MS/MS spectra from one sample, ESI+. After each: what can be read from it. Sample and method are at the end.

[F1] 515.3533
103.0754 100
89.0598 61
161.1174 40
455.3221 36 C22H46F2N2O3P+ (CH4N2O lost)
147.1016 34
102.0551 28
117.0911 27
101.0598 25
205.1435 24
115.0755 23
219.1593 14
131.0704 12
263.1859 10 C14H23N4O+
117.0547 9
175.1330 9
75.0443 8
97.0648 7
87.0442 6
Result: Level 4: C23H49F2N4O4P | [M+H]+. It comes off at 6.7 min.

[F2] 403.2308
403.2308 100 C18H36NaO8+ (precursor)
331.2093 96 C15H32NaO6+ (C3H4O2 lost)
345.1886 17 C15H30NaO7+ (C3H6O lost)
385.1615 4
171.9607 3
357.1691 2
339.1596 2
Result: Ion C18H36NaO8+, likely [M+Na]+ of C18H36O8; structure open. Likely class: Carboxylic acids and derivatives. It comes off at 6.7 min.
Ranked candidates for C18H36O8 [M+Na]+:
CCC(C)COCCOCCOCCOCCOCCOCCC(=O)O 0.27
CCCCCOCCOCCOCCOCCOCCOCCC(=O)O 0.22
CC(O)COC(C)COC(C)COC(C)COC(C)COCCC(=O)O 0.05
something else 0.46

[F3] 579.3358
579.3358 100 C26H52NaO12+ (precursor)
521.3307 16 C24H50NaO10+ (C2H2O2 lost)
507.3147 13 C23H48NaO10+ (C3H4O2 lost)
491.3206 1
477.3068 1 C24H45O9+
463.2904 1 C23H43O9+
Result: Ion C26H52NaO12+, likely [M+Na]+ of C26H52O12; structure open. This ion alone may not settle the call. It comes off at 6.8 min.

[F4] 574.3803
117.0547 100 C5H9O3+
131.0704 28 C6H11O3+
89.0598 20 C4H9O2+
103.0754 16 C5H11O2+
133.0860 11 C6H13O3+
147.1016 11 C7H15O3+
101.0598 7 C5H9O2+
175.0967 5 C8H15O4+
191.1280 4 C9H19O4+
161.0812 4
87.0443 3
117.0909 3
115.0756 3
173.1175 2
161.1173 2
Result: Ion C26H56NO12+, likely [M+NH4]+ of C26H52O12; structure open. It comes off at 6.7 min.
Ranked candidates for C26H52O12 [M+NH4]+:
COCCOCCOCCOCCOCCOCCOCCOCCOCCOCCC(=O)OC(C)(C)C 0.07
CCOCCOCCOCCOCCOCCOCCOCCOCCOCCOCC(=O)OC(C)(C)C 0.05
CCCCOCCOCCOCCOCCOCCOCCOCCOCCOCCOCCC(=O)OC 0.04
something else 0.84

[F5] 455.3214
103.0754 100 C5H11O2+
89.0598 56 C4H9O2+
147.1017 46 C7H15O3+
117.0911 34 C6H13O2+
101.0598 23 C5H9O2+
161.1173 21 C8H17O3+
175.1331 9 C9H19O3+
115.0754 8 C6H11O2+
205.1438 6 C10H21O4+
87.0442 5 C4H7O2+
219.1590 5 C11H23O4+
131.0704 4 C6H11O3+
447.3474 4
109.0648 4
102.0550 4
117.0544 4
85.0649 3
99.0806 3
Result: Ion C22H47O9+, likely [M+H]+ of C22H46O9; structure open. It comes off at 6.6 min.
Ranked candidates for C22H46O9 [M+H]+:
OCCCOCCCOCCCOCCCOCCCOCCCOCCOCCO (in silico) 0.06
CC(CO)OCC(C)OCC(C)OCC(C)OCC(C)OCC(C)OCCOCCO (in silico) 0.05
something else 0.89

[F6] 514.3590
115.0755 100 C6H11O2+
131.0704 56 C6H11O3+
103.0754 38 C5H11O2+
75.0444 37 C3H7O2+
101.0598 31 C5H9O2+
173.1173 26 C9H17O3+
97.0648 26 C6H9O+
89.0598 25 C4H9O2+
113.0598 25 C6H9O2+
117.0911 24 C6H13O2+
133.0860 23 C6H13O3+
117.0547 22 C5H9O3+
189.1123 18 C9H17O4+
99.0441 17 C5H7O2+
99.0805 13 C6H11O+
147.1016 12 C7H15O3+
161.1173 11 C8H17O3+
191.1279 10 C9H19O4+
Result: Ion C24H52NO10+, likely [M+NH4]+ of C24H48O10; structure open. It comes off at 6.7 min.

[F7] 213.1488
137.0962 100 C9H13O+ (C3H8O2 lost)
121.1013 59 C9H13+ (C3H8O3 lost)
195.1381 54 C12H19O2+ (H2O lost)
149.1327 45 C11H17+ (CH2O2 + H2O lost)
177.1275 45 C12H17O+ (2 H2O lost)
109.1013 36 C8H13+
119.0856 16 C9H11+ (C3H10O3 lost)
111.0805 16 C7H11O+
135.1169 14 C10H15+ (C2H6O3 lost)
107.0856 14 C8H11+
159.1170 9 C12H15+ (3 H2O lost)
83.0858 8
153.1275 8 C10H17O+ (C2H4O2 lost)
93.0700 8 C7H9+
85.0650 7
167.1433 6 C11H19O+ (CH2O2 lost)
95.0856 6 C7H11+
155.1068 5
Result: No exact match. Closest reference: Loliolide, CC1(C)CC(O)CC2(C)OC(=O)C=C12 ([M+H]+ 197.1172), shifted by +16.0313 (+CH4). 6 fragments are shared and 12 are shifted. Likely C12H20O3, observed as [M+H]+. The link is tentative. It comes off at 6.8 min.

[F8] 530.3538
117.0547 100 C5H9O3+
131.0703 47 C6H11O3+
103.0754 21 C5H11O2+
89.0598 12 C4H9O2+
147.1016 12 C7H15O3+
101.0598 8 C5H9O2+
175.0966 7 C8H15O4+
161.1174 4
133.0859 3
191.1278 3
205.1435 3
Result: Ion C24H52NO11+, likely [M+NH4]+ of C24H48O11; structure open. Likely class: Carboxylic acids and derivatives. It comes off at 6.6 min.
Ranked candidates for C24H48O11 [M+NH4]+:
COCCOCCOCCOCCOCCOCCOCCOCCOCCC(=O)OC(C)(C)C 0.09
CCCCOCCOCCOCCOCCOCCOCCOCCOCCOCCC(=O)OC 0.05
something else 0.86

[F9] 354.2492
145.0860 100 C7H13O3+
131.0704 12 C6H11O3+
87.0442 10 C4H7O2+
337.2228 5 C16H33O7+ (NH3 lost)
117.0911 3
203.1277 2
319.1548 2
Result: Ion C16H36NO7+, likely [M+NH4]+ of C16H32O7; structure open. It comes off at 6.8 min.

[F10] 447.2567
447.2580 100 C20H40NaO9+ (precursor)
375.2357 40 C17H36NaO7+ (C3H4O2 lost)
389.2533 10 C20H37O7+ (H3NaO2 lost)
331.2090 1
389.2143 1
Result: Ion C20H40NaO9+, likely [M+Na]+ of C20H40O9; structure open. It comes off at 6.6 min.
Ranked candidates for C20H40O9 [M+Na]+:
CCC(C)COCCOCCOCCOCCOCCOCCOCCC(=O)O 0.30
CCCCCCOCCOCCOCCOCCOCCOCCOCC(=O)O 0.15
CCCCCOCCOCCOCCOCCOCCOCCOCCC(=O)O 0.07
something else 0.48

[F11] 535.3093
535.3096 100 C24H48NaO11+ (precursor)
463.2882 35 C21H44NaO9+ (C3H4O2 lost)
477.3051 10
433.2777 1
419.2635 1
Result: Ion C24H48NaO11+, likely [M+Na]+ of C24H48O11; structure open. Likely class: Carboxylic acids and derivatives. This ion alone may not settle the call. It comes off at 6.7 min.

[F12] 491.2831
491.2835 100 C22H44NaO10+ (precursor)
419.2620 33 C19H40NaO8+ (C3H4O2 lost)
433.2787 12
375.2364 1
389.2511 1
317.1932 1
Result: Ion C22H44NaO10+, likely [M+Na]+ of C22H44O10; structure open. Likely class: Carboxylic acids and derivatives. It comes off at 6.7 min.
Ranked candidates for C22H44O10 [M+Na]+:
CCC(C)COCCOCCOCCOCCOCCOCCOCCOCCC(=O)O 0.16
CCCCCOCCOCCOCCOCCOCCOCCOCCOCCC(=O)O 0.03
something else 0.81

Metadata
Source given for the study: environmental samples
MS platform: Q Exactive
Extract: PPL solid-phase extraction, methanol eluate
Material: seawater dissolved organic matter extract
Setting: dark incubation experiment
Study: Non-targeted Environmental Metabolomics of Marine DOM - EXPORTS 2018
